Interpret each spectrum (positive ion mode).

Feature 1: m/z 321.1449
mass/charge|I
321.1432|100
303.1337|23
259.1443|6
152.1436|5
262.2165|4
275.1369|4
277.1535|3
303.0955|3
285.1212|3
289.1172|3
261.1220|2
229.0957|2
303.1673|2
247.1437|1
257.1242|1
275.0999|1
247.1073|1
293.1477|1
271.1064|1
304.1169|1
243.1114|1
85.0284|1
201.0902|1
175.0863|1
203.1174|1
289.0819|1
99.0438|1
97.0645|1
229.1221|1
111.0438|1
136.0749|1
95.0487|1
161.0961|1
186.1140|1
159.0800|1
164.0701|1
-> Composition C16H21N2O5+; not identified further. RT = 3.1 min.
Peaks: m/z 85.0284 C4H5O2+; m/z 152.1436 C10H18N+; m/z 175.0863 C10H11N2O+; m/z 201.0902 C13H13O2+; m/z 203.1174 C12H15N2O+; m/z 247.1073 C13H15N2O3+ loss of C3H6O2; m/z 247.1437 C14H19N2O2+ loss of C2H2O3; m/z 259.1443 C15H19N2O2+ loss of CH2O3; m/z 303.1337 C16H19N2O4+ loss of H2O; m/z 321.1432 precursor

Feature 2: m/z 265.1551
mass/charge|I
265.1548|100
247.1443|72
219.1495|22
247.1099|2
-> Likely formula C14H20N2O3 ([M+H]+, ion C14H21N2O3+). RT = 3.2 min.
Peaks: m/z 219.1495 C13H19N2O+ loss of CH2O2; m/z 247.1443 C14H19N2O2+ loss of H2O; m/z 265.1548 precursor

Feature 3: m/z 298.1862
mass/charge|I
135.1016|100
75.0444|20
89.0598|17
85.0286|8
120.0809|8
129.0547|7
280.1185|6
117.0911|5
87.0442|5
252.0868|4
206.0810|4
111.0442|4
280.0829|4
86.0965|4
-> Likely formula C12H24O7 ([M+NH4]+, ion C12H28NO7+). RT = 3.2 min.
Peaks: m/z 75.0444 C3H7O2+; m/z 85.0286 C4H5O2+; m/z 87.0442 C4H7O2+; m/z 89.0598 C4H9O2+; m/z 117.0911 C6H13O2+; m/z 129.0547 C6H9O3+; m/z 135.1016 C6H15O3+

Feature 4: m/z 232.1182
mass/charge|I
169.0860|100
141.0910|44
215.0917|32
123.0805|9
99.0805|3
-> Composition C10H18NO5+; not identified further. RT = 3.3 min.
Peaks: m/z 141.0910 C8H13O2+ loss of C2H5NO3; m/z 169.0860 C9H13O3+ loss of CH5NO2; m/z 215.0917 C10H15O5+ loss of NH3

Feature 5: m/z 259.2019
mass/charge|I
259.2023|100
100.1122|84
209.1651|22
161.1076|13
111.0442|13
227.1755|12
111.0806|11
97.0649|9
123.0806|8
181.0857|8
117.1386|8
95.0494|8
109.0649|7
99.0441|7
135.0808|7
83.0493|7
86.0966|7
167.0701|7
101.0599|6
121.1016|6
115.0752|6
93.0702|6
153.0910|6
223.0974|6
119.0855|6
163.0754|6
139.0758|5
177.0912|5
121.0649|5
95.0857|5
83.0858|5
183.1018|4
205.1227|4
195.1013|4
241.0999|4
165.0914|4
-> Likely formula C13H26N2O3 ([M+H]+, ion C13H27N2O3+). Likely class: Fatty Acyls. RT = 3.3 min.
Peaks: m/z 83.0493 C5H7O+; m/z 83.0858 C6H11+; m/z 86.0966 C5H12N+; m/z 93.0702 C7H9+; m/z 95.0494 C6H7O+; m/z 95.0857 C7H11+; m/z 97.0649 C6H9O+; m/z 99.0441 C5H7O2+; m/z 100.1122 C6H14N+; m/z 101.0599 C5H9O2+; m/z 109.0649 C7H9O+; m/z 111.0442 C6H7O2+; m/z 111.0806 C7H11O+; m/z 115.0752 C6H11O2+; m/z 117.1386 C6H17N2+; m/z 119.0855 C9H11+; m/z 121.0649 C8H9O+; m/z 135.0808 C9H11O+; m/z 139.0758 C8H11O2+; m/z 161.1076 C10H13N2+ loss of C3H14O3; m/z 209.1651 C12H21N2O+ loss of CH6O2; m/z 227.1755 C12H23N2O2+ loss of CH4O; m/z 259.2023 precursor
Structure candidates for C13H26N2O3 [M+H]+, most likely first: methyl 6-(6-aminohexylamino)-6-oxohexanoate, COC(=O)CCCCC(=O)NCCCCCCN, p=0.45; 7-(6-aminohexylamino)-7-oxoheptanoic acid, NCCCCCCNC(=O)CCCCCC(=O)O, p=0.18; other, p=0.37

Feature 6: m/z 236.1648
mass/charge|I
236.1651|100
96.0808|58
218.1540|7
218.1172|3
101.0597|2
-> Composition C14H22NO2+; not identified further. RT = 3.3 min.
Peaks: m/z 96.0808 C6H10N+; m/z 218.1540 C14H20NO+ loss of H2O; m/z 236.1651 precursor

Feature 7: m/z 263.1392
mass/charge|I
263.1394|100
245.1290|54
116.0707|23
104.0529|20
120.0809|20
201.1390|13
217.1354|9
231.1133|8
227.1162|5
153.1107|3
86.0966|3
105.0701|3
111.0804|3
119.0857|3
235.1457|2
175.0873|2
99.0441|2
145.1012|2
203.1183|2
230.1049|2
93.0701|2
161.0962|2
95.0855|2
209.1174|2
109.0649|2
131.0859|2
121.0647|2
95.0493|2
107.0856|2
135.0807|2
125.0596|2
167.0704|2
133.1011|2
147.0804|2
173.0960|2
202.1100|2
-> Composition C14H19N2O3+; not identified further. RT = 3.3 min.
Peaks: m/z 86.0966 C5H12N+; m/z 99.0441 C5H7O2+; m/z 105.0701 C8H9+; m/z 111.0804 C7H11O+; m/z 116.0707 C5H10NO2+; m/z 119.0857 C9H11+; m/z 120.0809 C8H10N+; m/z 145.1012 C11H13+; m/z 175.0873 C10H11N2O+ loss of C4H8O2; m/z 201.1390 C13H17N2+ loss of CH2O3; m/z 203.1183 C12H15N2O+ loss of C2H4O2; m/z 231.1133 C13H15N2O2+ loss of CH4O; m/z 245.1290 C14H17N2O2+ loss of H2O; m/z 263.1394 precursor

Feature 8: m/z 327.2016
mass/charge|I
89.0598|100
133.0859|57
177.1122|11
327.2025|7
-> Composition C14H31O8+; not identified further. RT = 3.3 min.
Peaks: m/z 89.0598 C4H9O2+; m/z 133.0859 C6H13O3+; m/z 177.1122 C8H17O4+; m/z 327.2025 precursor

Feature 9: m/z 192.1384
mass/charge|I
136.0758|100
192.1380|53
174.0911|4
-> Likely formula C12H17NO ([M+H]+, ion C12H18NO+). RT = 3.3 min.
Peaks: m/z 136.0758 C8H10NO+ loss of C4H8; m/z 192.1380 precursor

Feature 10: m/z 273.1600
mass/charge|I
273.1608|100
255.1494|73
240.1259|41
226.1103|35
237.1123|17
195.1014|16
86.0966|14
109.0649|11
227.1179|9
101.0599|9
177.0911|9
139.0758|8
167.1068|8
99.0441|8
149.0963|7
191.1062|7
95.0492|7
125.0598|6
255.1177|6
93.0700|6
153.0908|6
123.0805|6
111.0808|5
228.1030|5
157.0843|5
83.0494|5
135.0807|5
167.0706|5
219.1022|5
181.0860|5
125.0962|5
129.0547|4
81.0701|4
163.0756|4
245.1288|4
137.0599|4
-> Likely formula C16H20N2O2 ([M+H]+, ion C16H21N2O2+). RT = 3.4 min.
Peaks: m/z 81.0701 C6H9+; m/z 83.0494 C5H7O+; m/z 86.0966 C5H12N+; m/z 93.0700 C7H9+; m/z 95.0492 C6H7O+; m/z 99.0441 C5H7O2+; m/z 101.0599 C5H9O2+; m/z 109.0649 C7H9O+; m/z 111.0808 C7H11O+; m/z 125.0598 C7H9O2+; m/z 125.0962 C8H13O+; m/z 135.0807 C9H11O+; m/z 137.0599 C8H9O2+; m/z 139.0758 C8H11O2+; m/z 149.0963 C10H13O+; m/z 153.0908 C9H13O2+; m/z 163.0756 C10H11O2+; m/z 167.1068 C10H15O2+; m/z 177.0911 C11H13O2+ loss of C5H8N2; m/z 191.1062 C12H15O2+ loss of C4H6N2; m/z 226.1103 C14H14N2O+•; m/z 227.1179 C14H15N2O+ loss of C2H6O; m/z 240.1259 C15H16N2O+•; m/z 245.1288 C14H17N2O2+ loss of C2H4; m/z 255.1494 C16H19N2O+ loss of H2O; m/z 273.1608 precursor

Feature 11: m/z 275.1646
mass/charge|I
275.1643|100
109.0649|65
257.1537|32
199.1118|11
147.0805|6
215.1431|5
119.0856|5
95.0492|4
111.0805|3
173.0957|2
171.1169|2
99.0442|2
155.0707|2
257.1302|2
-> Composition C17H23O3+; not identified further. RT = 3.4 min.
Peaks: m/z 95.0492 C6H7O+; m/z 109.0649 C7H9O+; m/z 111.0805 C7H11O+; m/z 119.0856 C9H11+; m/z 147.0805 C10H11O+; m/z 199.1118 C14H15O+ loss of C3H8O2; m/z 215.1431 C15H19O+ loss of C2H4O2; m/z 257.1537 C17H21O2+ loss of H2O; m/z 275.1643 precursor

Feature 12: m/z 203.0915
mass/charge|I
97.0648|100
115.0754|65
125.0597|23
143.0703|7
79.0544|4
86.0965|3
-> Composition C9H15O5+; not identified further. RT = 3.4 min.
Peaks: m/z 79.0544 C6H7+; m/z 97.0648 C6H9O+; m/z 115.0754 C6H11O2+ loss of C3H4O3; m/z 125.0597 C7H9O2+ loss of C2H6O3; m/z 143.0703 C7H11O3+ loss of C2H4O2

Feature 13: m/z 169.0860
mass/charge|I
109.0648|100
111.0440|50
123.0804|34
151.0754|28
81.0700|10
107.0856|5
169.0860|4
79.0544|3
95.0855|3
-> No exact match. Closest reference: 3-hydroxy-4,6-nonadienoic acid, CCC=CC=CC(O)CC(=O)O ([M+H-H2O]+ 153.0910), shifted by +15.9949 (+O). That gives C9H13O3+. The scaffold is a hypothesis. RT = 3.4 min.
Peaks: m/z 79.0544 C6H7+ loss of C3H6O3; m/z 81.0700 C6H9+ loss of C3H4O3; m/z 107.0856 C8H11+ loss of CH2O3; m/z 109.0648 C7H9O+ loss of C2H4O2; m/z 111.0440 C6H7O2+ loss of C3H6O; m/z 151.0754 C9H11O2+ loss of H2O; m/z 169.0860 precursor

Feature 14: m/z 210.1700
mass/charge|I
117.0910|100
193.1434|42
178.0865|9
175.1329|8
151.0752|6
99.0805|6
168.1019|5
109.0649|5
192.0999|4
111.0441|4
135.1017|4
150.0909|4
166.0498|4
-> Likely formula C9H20O4 ([M+NH4]+, ion C9H24NO4+). Likely class: Organooxygen compounds. RT = 3.5 min.
Peaks: m/z 99.0805 C6H11O+; m/z 109.0649 C7H9O+; m/z 117.0910 C6H13O2+ loss of C3H11NO2; m/z 175.1329 C9H19O3+ loss of H2O + NH3; m/z 193.1434 C9H21O4+ loss of NH3
Structure candidates for C9H20O4 [M+NH4]+, most likely first: 1-[2-(2-hydroxypropoxy)propoxy]propan-2-ol, CC(O)COCC(C)OCC(C)O, p=0.12; 3-[3-(3-hydroxypropoxy)propoxy]propan-1-ol, OCCCOCCCOCCCO, p=0.08; other, p=0.80

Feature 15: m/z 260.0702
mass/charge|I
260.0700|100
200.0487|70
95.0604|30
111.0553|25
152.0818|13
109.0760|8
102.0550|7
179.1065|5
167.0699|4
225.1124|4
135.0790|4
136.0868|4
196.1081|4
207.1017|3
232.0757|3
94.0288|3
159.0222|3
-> Likely formula C9H13N3O4S ([M+H]+, ion C9H14N3O4S+). Likely class: Carboxylic acids and derivatives. RT = 3.5 min.
Peaks: m/z 95.0604 C5H7N2+; m/z 102.0550 C4H8NO2+; m/z 109.0760 C6H9N2+; m/z 111.0553 C5H7N2O+; m/z 136.0868 C7H10N3+; m/z 152.0818 C7H10N3O+; m/z 196.1081 C9H14N3O2+ loss of O2S; m/z 200.0487 C7H10N3O2S+ loss of C2H4O2; m/z 232.0757 C8H14N3O3S+ loss of CO; m/z 260.0700 precursor

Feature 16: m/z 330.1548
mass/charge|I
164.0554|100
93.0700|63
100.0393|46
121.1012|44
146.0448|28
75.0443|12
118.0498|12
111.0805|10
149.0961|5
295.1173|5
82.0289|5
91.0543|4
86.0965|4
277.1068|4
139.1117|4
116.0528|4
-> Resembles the [M+H]+ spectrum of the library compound (CC(=CCNC(CCC(=O)O)C(=O)O)CCC=C(C)C(=O)O, m/z 314.1598); the precursor differs by +O. Formula C15H23NO7, [M+H]+. Most simply an extra oxygen (hydroxylated or oxidized form), position undetermined. RT = 3.5 min.
Peaks: m/z 75.0443 C3H7O2+; m/z 91.0543 C7H7+; m/z 93.0700 C7H9+; m/z 100.0393 C4H6NO2+; m/z 111.0805 C7H11O+; m/z 118.0498 C4H8NO3+; m/z 139.1117 C9H15O+; m/z 146.0448 C5H8NO4+; m/z 149.0961 C10H13O+; m/z 164.0554 C5H10NO5+

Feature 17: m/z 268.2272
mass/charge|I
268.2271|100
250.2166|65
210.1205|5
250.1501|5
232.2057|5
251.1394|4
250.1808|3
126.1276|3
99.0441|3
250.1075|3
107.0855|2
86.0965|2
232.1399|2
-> Composition C16H30NO2+; not identified further. RT = 3.5 min.
Peaks: m/z 99.0441 C5H7O2+; m/z 126.1276 C8H16N+; m/z 232.2057 C16H26N+ loss of 2 H2O; m/z 250.2166 C16H28NO+ loss of H2O; m/z 268.2271 precursor

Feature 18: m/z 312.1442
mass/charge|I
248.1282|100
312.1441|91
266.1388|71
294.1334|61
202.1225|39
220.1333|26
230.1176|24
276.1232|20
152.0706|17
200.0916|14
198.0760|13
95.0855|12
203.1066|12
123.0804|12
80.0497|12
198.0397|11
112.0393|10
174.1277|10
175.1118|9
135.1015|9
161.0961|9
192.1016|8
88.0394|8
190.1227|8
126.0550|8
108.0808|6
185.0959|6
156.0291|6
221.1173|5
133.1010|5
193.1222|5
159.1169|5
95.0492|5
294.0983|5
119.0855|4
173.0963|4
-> Tentative: 3-Pyrrolidineacetic acid, 2-carboxy-4-[(1Z,3E,5R)-5-carboxy-1-methyl-1,3-hexadien-1-yl]-, (2S,3S,4S)- (C15H21NO6, [M+H]+), CC(=CC=CC(C)C(=O)O)C1CNC(C(=O)O)C1CC(=O)O, or a close isomer. Belongs to Organic acids and derivatives > Carboxylic acids and derivatives. RT = 3.5 min.
Peaks: m/z 80.0497 C5H6N+; m/z 88.0394 C3H6NO2+; m/z 95.0855 C7H11+; m/z 119.0855 C9H11+; m/z 126.0550 C6H8NO2+; m/z 133.1010 C10H13+; m/z 152.0706 C8H10NO2+; m/z 159.1169 C12H15+; m/z 161.0961 C11H13O+; m/z 173.0963 C12H13O+; m/z 174.1277 C12H16N+; m/z 175.1118 C12H15O+; m/z 185.0959 C13H13O+; m/z 192.1016 C11H14NO2+; m/z 193.1222 C12H17O2+; m/z 198.0760 C9H12NO4+; m/z 202.1225 C13H16NO+; m/z 203.1066 C13H15O2+; m/z 220.1333 C13H18NO2+ loss of C2H4O4; m/z 221.1173 C13H17O3+ loss of C2H5NO3; m/z 230.1176 C14H16NO2+ loss of CH6O4; m/z 248.1282 C14H18NO3+ loss of CH2O2 + H2O; m/z 266.1388 C14H20NO4+ loss of CH2O2; m/z 276.1232 C15H18NO4+ loss of 2 H2O; m/z 294.1334 C15H20NO5+ loss of H2O; m/z 312.1441 precursor

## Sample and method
Source given for the study: environmental samples
Mass spectrometer: Q Exactive
Preparation in this study: DOM solid-phase extracted on PPL cartridges, eluted with methanol; LC-MS on Q Exactive.
Setting: water depth 12 m
Material: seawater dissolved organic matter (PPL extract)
Extract: PPL solid-phase extraction, methanol
Dataset: DOM - Patagonia Fjord
Tags: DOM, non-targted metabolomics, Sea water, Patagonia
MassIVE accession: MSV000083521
